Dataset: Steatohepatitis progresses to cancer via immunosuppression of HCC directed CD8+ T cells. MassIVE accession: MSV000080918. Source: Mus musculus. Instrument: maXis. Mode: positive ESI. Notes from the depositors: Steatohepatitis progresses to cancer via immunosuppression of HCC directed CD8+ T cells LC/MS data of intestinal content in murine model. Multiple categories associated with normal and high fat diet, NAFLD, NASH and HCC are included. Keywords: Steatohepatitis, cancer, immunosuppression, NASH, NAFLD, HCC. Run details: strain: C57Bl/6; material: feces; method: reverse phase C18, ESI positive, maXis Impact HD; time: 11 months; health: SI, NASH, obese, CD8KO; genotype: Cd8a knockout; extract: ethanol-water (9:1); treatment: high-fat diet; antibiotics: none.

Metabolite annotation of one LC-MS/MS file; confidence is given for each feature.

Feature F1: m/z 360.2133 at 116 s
213.160[100] = C11H21N2O2+ | 86.099[71] | 185.165[67] = C10H21N2O+ | 360.214[58] = precursor | 358.199[39] | 245.114[28] = C10H17N2O5+ | 148.061[27] = C5H10NO4+ | 247.128[18] | 214.163[15] | 199.180[15] = C11H23N2O+
-> Likely formula C16H29N3O6 ([M+H]+, ion C16H30N3O6+).

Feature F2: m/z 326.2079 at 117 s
213.124[100] = C10H17N2O3+ | 326.207[74] = precursor | 211.145[35] = C11H19N2O2+ | 183.149[17] = C10H19N2O+ | 116.071[12] = C5H10NO2+ | 214.127[11] | 120.082[9] = C8H10N+ | 86.098[9] = C5H12N+ | 306.142[5] | 212.147[5]
-> Likely formula C16H27N3O4 ([M+H]+, ion C16H28N3O4+).
Candidates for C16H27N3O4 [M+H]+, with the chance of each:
- Ile-Pro-Pro, CCC(C)C(N)C(=O)N1CCCC1C(=O)N1CCCC1C(=O)O (0.47)
- Leu-Pro-Pro, CC(C)CC(N)C(=O)N1CCCC1C(=O)N1CCCC1C(=O)O (0.32)
- something else (0.21)

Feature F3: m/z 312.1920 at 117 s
197.129[100] = C10H17N2O2+ | 312.191[94] = precursor | 169.135[82] = C9H17N2O+ | 116.071[47] = C5H10NO2+ | 215.139[34] = C10H19N2O3+ | 136.077[17] | 198.134[15] | 170.136[11] | 216.141[7] | 213.121[6]
-> Likely formula C15H25N3O4 ([M+H]+, ion C15H26N3O4+). Class: Carboxylic acids and derivatives.
Candidates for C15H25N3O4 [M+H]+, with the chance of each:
- Pro-Val-Pro, CC(C)C(NC(=O)C1CCCN1)C(=O)N1CCCC1C(=O)O (0.48)
- Val-pro-pro, CC(C)C(N)C(=O)N1CCCC1C(=O)N1CCCC1C(=O)O (0.11)
- something else (0.41)

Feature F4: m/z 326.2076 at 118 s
213.124[100] = C10H17N2O3+ | 326.207[58] = precursor | 211.144[30] = C11H19N2O2+ | 116.071[13] = C5H10NO2+ | 183.149[12] = C10H19N2O+ | 120.082[12] = C8H10N+ | 214.128[12] | 177.104[7] = C10H13N2O+ | 86.099[6]
-> Likely formula C16H27N3O4 ([M+H]+, ion C16H28N3O4+).
Candidates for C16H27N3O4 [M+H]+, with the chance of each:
- Ile-Pro-Pro, CCC(C)C(N)C(=O)N1CCCC1C(=O)N1CCCC1C(=O)O (0.47)
- Leu-Pro-Pro, CC(C)CC(N)C(=O)N1CCCC1C(=O)N1CCCC1C(=O)O (0.32)
- something else (0.21)

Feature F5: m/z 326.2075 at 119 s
213.124[100] = C10H17N2O3+ | 326.208[82] = precursor | 211.145[43] = C11H19N2O2+ | 120.082[14] = C8H10N+ | 214.127[12] | 183.150[11] = C10H19N2O+ | 86.098[10] | 177.103[8] = C10H13N2O+ | 116.073[6] | 306.146[5]
-> Likely formula C16H27N3O4 ([M+H]+, ion C16H28N3O4+). Class: Polypeptides.
Candidates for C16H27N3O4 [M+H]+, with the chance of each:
- Ile-Pro-Pro, CCC(C)C(N)C(=O)N1CCCC1C(=O)N1CCCC1C(=O)O (0.44)
- Leu-Pro-Pro, CC(C)CC(N)C(=O)N1CCCC1C(=O)N1CCCC1C(=O)O (0.26)
- something else (0.30)

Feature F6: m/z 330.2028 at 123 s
217.119[100] = C9H17N2O4+ | 330.202[81] = precursor | 86.099[46] | 215.103[28] = C9H15N2O4+ | 211.144[21] = C11H19N2O2+ | 187.109[21] = C8H15N2O3+ | 201.088[20] = C8H13N2O4+ | 227.175[16] = C12H23N2O2+ | 229.153[16] | 173.092[15] = C7H13N2O3+
-> Likely formula C15H27N3O5 ([M+H]+, ion C15H28N3O5+).
Candidates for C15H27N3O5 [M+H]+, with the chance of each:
- Ile-Pro-Thr, CCC(C)C(N)C(=O)N1CCCC1C(=O)NC(C(=O)O)C(C)O (0.20)
- Leu-Pro-Thr, CC(C)CC(N)C(=O)N1CCCC1C(=O)NC(C(=O)O)C(C)O (0.06)
- Ile-Thr-Pro, CCC(C)C(N)C(=O)NC(C(=O)N1CCCC1C(=O)O)C(C)O (0.03)
- something else (0.71)

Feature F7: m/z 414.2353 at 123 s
244.130[100] = C10H18N3O4+ | 414.236[33] = precursor | 147.077[13] = C5H11N2O3+ | 213.124[12] = C10H17N2O3+ | 203.103[11] = C8H15N2O4+ | 214.126[10] | 215.138[8] | 245.131[8] | 86.098[7] | 229.155[7] = C11H21N2O3+
-> Likely formula C18H31N5O6 ([M+H]+, ion C18H32N5O6+).

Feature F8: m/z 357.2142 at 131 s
187.108[100] = C8H15N2O3+ | 86.099[38] | 229.156[37] = C11H21N2O3+ | 116.071[31] = C5H10NO2+ | 357.213[29] = precursor | 143.118[17] = C7H15N2O+ | 242.152[16] | 227.174[15] | 243.132[14] | 197.128[12]
-> Likely formula C16H28N4O5 ([M+H]+, ion C16H29N4O5+).
